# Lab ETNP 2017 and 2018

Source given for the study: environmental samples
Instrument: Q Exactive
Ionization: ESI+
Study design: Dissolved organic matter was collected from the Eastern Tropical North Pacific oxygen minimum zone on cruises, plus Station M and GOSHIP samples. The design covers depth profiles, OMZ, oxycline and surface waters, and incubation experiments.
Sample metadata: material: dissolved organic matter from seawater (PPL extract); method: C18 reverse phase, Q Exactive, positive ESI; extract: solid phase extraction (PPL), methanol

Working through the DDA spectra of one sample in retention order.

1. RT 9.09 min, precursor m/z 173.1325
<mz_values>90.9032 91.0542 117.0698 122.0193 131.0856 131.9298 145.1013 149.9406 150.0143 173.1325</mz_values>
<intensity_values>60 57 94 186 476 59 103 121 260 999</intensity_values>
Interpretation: Composition C13H17+; not identified further.
Assigned peaks: 173.1325 precursor; 145.1013 C11H13+; 131.0856 C10H11+; 117.0698 C9H9+; 91.0542 C7H7+
Structure candidates for C13H18O [M+H-H2O]+, most likely first: 1,4,4-trimethyl-2,3-dihydronaphthalen-1-ol, CC1(C)CCC(C)(O)c2ccccc21: 0.08; 2-(5,6,7,8-tetrahydronaphthalen-2-yl)propan-2-ol, CC(C)(O)c1ccc2c(c1)CCCC2: 0.04; 2-(5,6,7,8-tetrahydronaphthalen-1-yl)propan-2-ol, CC(C)(O)c1cccc2c1CCCC2: 0.03; something else: 0.85

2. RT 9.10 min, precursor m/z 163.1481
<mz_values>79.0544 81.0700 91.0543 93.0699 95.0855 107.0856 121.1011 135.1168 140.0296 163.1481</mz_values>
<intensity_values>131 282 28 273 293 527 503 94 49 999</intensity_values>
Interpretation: Composition C12H19+; not identified further. Possibly formed in the source.
Assigned peaks: 163.1481 precursor; 135.1168 C10H15+; 121.1011 C9H13+; 107.0856 C8H11+; 95.0855 C7H11+; 93.0699 C7H9+; 91.0543 C7H7+; 81.0700 C6H9+; 79.0544 C6H7+

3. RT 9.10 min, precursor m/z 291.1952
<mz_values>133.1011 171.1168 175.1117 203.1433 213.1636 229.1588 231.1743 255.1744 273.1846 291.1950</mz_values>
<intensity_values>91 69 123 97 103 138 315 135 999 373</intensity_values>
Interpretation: Likely formula C18H26O3 ([M+H]+, ion C18H27O3+).
Assigned peaks: 291.1950 precursor; 273.1846 C18H25O2+; 255.1744 C18H23O+; 231.1743 C16H23O+; 229.1588 C16H21O+; 213.1636 C16H21+; 203.1433 C14H19O+; 175.1117 C12H15O+; 171.1168 C13H15+; 133.1011 C10H13+

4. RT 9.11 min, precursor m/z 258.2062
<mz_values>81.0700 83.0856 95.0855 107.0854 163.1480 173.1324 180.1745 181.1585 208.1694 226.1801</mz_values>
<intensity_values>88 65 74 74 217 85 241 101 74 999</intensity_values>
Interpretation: Composition C14H28NO3+; not identified further.
Assigned peaks: 226.1801 C13H24NO2+; 208.1694 C13H22NO+; 181.1585 C12H21O+; 180.1745 C12H22N+; 173.1324 C13H17+; 163.1480 C12H19+; 107.0854 C8H11+; 95.0855 C7H11+; 83.0856 C6H11+; 81.0700 C6H9+

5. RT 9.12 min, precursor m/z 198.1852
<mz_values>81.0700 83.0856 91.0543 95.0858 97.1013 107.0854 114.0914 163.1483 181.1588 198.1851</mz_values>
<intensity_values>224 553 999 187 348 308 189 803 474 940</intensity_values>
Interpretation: Composition C12H24NO+; not identified further. Class: Fatty Acyls.
Assigned peaks: 198.1851 precursor; 181.1588 C12H21O+; 163.1483 C12H19+; 114.0914 C6H12NO+; 107.0854 C8H11+; 97.1013 C7H13+; 95.0858 C7H11+; 91.0543 C7H7+; 83.0856 C6H11+; 81.0700 C6H9+

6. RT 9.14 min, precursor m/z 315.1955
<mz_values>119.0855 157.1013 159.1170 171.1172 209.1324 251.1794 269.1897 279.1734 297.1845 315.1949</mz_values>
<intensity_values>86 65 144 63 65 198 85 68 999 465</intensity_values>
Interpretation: Composition C20H27O3+; not identified further.
Assigned peaks: 315.1949 precursor; 297.1845 C20H25O2+; 279.1734 C20H23O+; 269.1897 C19H25O+; 251.1794 C19H23+; 209.1324 C16H17+; 171.1172 C13H15+; 159.1170 C12H15+; 157.1013 C12H13+; 119.0855 C9H11+

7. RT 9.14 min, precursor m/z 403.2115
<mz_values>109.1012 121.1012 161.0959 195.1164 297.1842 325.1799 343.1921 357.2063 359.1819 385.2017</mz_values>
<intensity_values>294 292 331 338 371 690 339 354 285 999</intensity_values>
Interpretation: Unknown.

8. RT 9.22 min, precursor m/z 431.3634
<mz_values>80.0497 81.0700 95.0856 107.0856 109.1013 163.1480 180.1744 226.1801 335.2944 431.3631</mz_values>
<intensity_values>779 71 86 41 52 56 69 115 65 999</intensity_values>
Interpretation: Composition C27H47N2O2+; not identified further.
Assigned peaks: 431.3631 precursor; 335.2944 C22H39O2+; 226.1801 C13H24NO2+; 180.1744 C12H22N+; 163.1480 C12H19+; 109.1013 C8H13+; 107.0856 C8H11+; 95.0856 C7H11+; 81.0700 C6H9+; 80.0497 C5H6N+

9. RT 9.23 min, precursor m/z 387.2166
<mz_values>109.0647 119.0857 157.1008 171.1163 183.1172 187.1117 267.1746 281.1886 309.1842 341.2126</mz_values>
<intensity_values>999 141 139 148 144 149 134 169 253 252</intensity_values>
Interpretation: Composition C23H31O5+; not identified further.
Assigned peaks: 341.2126 C22H29O3+; 309.1842 C21H25O2+; 267.1746 C19H23O+; 187.1117 C13H15O+; 183.1172 C14H15+; 171.1163 C13H15+; 157.1008 C12H13+; 119.0857 C9H11+; 109.0647 C7H9O+

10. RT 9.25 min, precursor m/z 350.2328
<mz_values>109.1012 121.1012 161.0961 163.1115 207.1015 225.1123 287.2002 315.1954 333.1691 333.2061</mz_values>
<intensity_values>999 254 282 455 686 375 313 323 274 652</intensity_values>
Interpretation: Likely formula C20H28O4 ([M+NH4]+, ion C20H32NO4+).
Assigned peaks: 333.2061 C20H29O4+; 315.1954 C20H27O3+; 287.2002 C19H27O2+; 225.1123 C12H17O4+; 207.1015 C12H15O3+; 163.1115 C11H15O+; 161.0961 C11H13O+; 121.1012 C9H13+; 109.1012 C8H13+

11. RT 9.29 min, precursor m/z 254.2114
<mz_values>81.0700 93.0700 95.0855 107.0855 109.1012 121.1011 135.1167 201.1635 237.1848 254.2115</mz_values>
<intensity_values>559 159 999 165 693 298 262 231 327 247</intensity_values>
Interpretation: Composition C15H28NO2+; not identified further.
Assigned peaks: 254.2115 precursor; 237.1848 C15H25O2+; 201.1635 C15H21+; 135.1167 C10H15+; 121.1011 C9H13+; 109.1012 C8H13+; 107.0855 C8H11+; 95.0855 C7H11+; 93.0700 C7H9+; 81.0700 C6H9+

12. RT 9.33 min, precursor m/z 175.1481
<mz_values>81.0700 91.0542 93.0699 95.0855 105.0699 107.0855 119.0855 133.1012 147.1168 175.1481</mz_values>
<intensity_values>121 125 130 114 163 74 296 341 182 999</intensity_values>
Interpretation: Composition C13H19+; not identified further. Possibly formed in the source.
Assigned peaks: 175.1481 precursor; 147.1168 C11H15+; 133.1012 C10H13+; 119.0855 C9H11+; 107.0855 C8H11+; 105.0699 C8H9+; 95.0855 C7H11+; 93.0699 C7H9+; 91.0542 C7H7+; 81.0700 C6H9+
